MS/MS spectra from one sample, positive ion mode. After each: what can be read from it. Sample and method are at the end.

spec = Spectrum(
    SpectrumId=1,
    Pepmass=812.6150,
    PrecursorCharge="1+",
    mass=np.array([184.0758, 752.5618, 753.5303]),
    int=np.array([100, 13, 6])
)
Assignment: C46H87NO8P+; most likely C46H86NO8P as [M+H]+. No structure assigned. Observed at 1263 s.
Peaks:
- 184.0758 C12H10NO+
- 752.5618 C43H79NO7P+ loss of C3H8O

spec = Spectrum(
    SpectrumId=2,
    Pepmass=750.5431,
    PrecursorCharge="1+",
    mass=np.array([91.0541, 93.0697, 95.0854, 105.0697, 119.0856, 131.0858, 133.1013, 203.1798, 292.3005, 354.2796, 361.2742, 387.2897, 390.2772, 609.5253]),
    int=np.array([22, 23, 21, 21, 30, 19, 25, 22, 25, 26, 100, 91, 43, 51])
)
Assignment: Lipid PE O-38:6 (C43H76NO7P, [M+H]+); chains and positions are not fixed. Observed at 1202 s.
Peaks:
- 91.0541 C7H7+
- 93.0697 C7H9+
- 95.0854 C7H11+
- 105.0697 C8H9+
- 119.0856 C9H11+
- 131.0858 C10H11+
- 133.1013 C10H13+
- 203.1798 C15H23+
- 292.3005 C20H38N+
- 354.2796 C24H36NO+
- 361.2742 C23H37O3+
- 387.2897 C25H39O3+
- 390.2772 C20H41NO4P+
- 609.5253 C41H69O3+ loss of C2H8NO4P

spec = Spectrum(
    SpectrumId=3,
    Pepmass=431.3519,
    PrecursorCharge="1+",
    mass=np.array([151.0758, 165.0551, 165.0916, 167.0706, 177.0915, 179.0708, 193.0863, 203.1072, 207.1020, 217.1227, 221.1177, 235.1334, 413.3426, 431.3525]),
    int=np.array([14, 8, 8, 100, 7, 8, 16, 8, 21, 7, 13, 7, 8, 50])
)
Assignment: The ion is C28H47O3+. Observed at 949 s.
Peaks:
- 151.0758 C9H11O2+
- 165.0551 C9H9O3+
- 165.0916 C10H13O2+
- 167.0706 C9H11O3+
- 177.0915 C11H13O2+
- 179.0708 C10H11O3+
- 193.0863 C11H13O3+
- 203.1072 C13H15O2+
- 207.1020 C12H15O3+
- 217.1227 C14H17O2+
- 221.1177 C13H17O3+
- 235.1334 C14H19O3+ loss of C14H28
- 413.3426 C28H45O2+ loss of H2O
- 431.3525 precursor

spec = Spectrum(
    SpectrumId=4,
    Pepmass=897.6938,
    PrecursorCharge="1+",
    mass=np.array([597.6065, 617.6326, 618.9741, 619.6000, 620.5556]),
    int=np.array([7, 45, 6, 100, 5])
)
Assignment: Best ion formula, uncertain: C57H94NaO6+. Observed at 1561 s.
Peaks:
- 619.6000 C39H80NaO3+

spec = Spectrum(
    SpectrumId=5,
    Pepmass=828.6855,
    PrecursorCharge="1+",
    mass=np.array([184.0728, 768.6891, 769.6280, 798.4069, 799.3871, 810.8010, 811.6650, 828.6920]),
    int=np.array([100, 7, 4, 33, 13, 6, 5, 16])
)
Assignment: Level 3: PC O-40:2 | C48H94NO7P | [M+H]+. Sum composition; the individual chains are not resolved. Observed at 1449 s.
Peaks:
- 184.0728 C5H15NO4P+
- 828.6920 precursor

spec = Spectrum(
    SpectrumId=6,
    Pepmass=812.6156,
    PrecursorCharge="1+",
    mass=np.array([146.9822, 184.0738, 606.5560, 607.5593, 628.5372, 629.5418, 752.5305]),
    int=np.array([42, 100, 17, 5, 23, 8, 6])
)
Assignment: C46H87NO8P+; most likely C46H86NO8P as [M+H]+. No structure assigned. Observed at 1318 s.
Peaks:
- 184.0738 C5H15NO4P+

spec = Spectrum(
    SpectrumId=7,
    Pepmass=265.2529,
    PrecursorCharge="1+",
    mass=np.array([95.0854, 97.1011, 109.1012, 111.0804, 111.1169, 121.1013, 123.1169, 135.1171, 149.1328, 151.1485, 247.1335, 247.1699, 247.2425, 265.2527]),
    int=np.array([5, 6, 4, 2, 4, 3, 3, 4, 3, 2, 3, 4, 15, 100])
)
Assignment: The ion is C18H33O+. Class: Fatty Acyls. Observed at 588 s.
Peaks:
- 95.0854 C7H11+ loss of C11H22O
- 97.1011 C7H13+ loss of C11H20O
- 109.1012 C8H13+ loss of C10H20O
- 111.0804 C7H11O+ loss of C11H22
- 111.1169 C8H15+ loss of C10H18O
- 121.1013 C9H13+ loss of C9H20O
- 123.1169 C9H15+ loss of C9H18O
- 135.1171 C10H15+ loss of C8H18O
- 149.1328 C11H17+ loss of C7H16O
- 151.1485 C11H19+ loss of C7H14O
- 247.2425 C18H31+ loss of H2O
- 265.2527 precursor

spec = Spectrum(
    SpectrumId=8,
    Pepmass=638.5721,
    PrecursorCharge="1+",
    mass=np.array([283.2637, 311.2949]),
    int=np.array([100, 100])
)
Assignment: C39H76NO5+; most likely C39H72O5 as [M+NH4]+. No structure assigned. Observed at 1401 s.
Peaks:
- 283.2637 C18H35O2+
- 311.2949 C20H39O2+

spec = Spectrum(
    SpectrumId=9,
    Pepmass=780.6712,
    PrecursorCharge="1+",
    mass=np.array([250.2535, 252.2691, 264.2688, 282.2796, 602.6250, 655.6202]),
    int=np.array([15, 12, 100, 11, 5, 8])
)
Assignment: The ion is C47H90NO7+. Observed at 1443 s.
Peaks:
- 250.2535 C17H32N+
- 252.2691 C17H34N+
- 264.2688 C18H34N+
- 282.2796 C18H36NO+
- 602.6250 C41H80NO+ loss of C6H10O6

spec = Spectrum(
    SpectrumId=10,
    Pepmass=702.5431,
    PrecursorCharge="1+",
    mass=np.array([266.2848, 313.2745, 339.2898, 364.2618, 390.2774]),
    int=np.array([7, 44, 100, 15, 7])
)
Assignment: The ion is C39H77NO7P+. Class: Glycerophospholipids. Observed at 1304 s.
Peaks:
- 266.2848 C18H36N+
- 313.2745 C19H37O3+
- 339.2898 C21H39O3+
- 364.2618 C18H39NO4P+
- 390.2774 C20H41NO4P+

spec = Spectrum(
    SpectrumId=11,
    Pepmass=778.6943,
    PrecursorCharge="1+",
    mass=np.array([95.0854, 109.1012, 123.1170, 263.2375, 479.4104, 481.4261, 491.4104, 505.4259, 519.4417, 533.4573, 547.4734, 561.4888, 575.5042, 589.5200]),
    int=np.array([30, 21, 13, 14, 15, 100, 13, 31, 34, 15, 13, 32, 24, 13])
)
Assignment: [M+NH4]+ of TG 45:2, C48H88O6 (rule-based lipid annotation). Only the total of carbons and double bonds is known. Observed at 1584 s.
Peaks:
- 95.0854 C7H11+
- 109.1012 C8H13+
- 123.1170 C9H15+
- 263.2375 C18H31O+
- 479.4104 C30H55O4+
- 481.4261 C30H57O4+
- 491.4104 C31H55O4+
- 505.4259 C32H57O4+
- 519.4417 C33H59O4+
- 533.4573 C34H61O4+
- 547.4734 C35H63O4+
- 561.4888 C36H65O4+
- 575.5042 C37H67O4+
- 589.5200 C38H69O4+ loss of C10H23NO2

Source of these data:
Species: Homo sapiens
Acquired on: LTQ Velos ETD
Method: LC-MS/MS lipidomics positive mode
Clinical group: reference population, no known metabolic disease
Material: blood plasma
Project: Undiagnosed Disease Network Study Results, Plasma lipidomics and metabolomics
